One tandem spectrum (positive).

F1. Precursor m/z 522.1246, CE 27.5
79.0186 (4, C5H3O+), 81.0342 (7, C5H5O+), 97.0290 (6, C5H5O2+), 109.0288 (4, C6H5O2+), 120.0448 (5, C7H6NO+), 127.0391 (6, C6H7O3+), 143.0338 (5, C6H7O4+), 153.0184 (100, C7H5O4+), 162.0551 (22, C9H8NO2+), 166.0501 (8, C8H8NO3+), 171.0290 (11, C7H7O5+), 208.0607 (28, C10H10NO4+), 297.0605 (9, C13H13O8+), 315.0717 (5, C13H15O9+)
The ion is C23H24NO13+. Confidence 0.97.

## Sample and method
Species named by the depositors: Toxicodendron succedaneum
Mass spectrometer: Q Exactive
Data set: Reference metabolome of Toxicodendron succedaneum, several tissues, redundant spectra removed
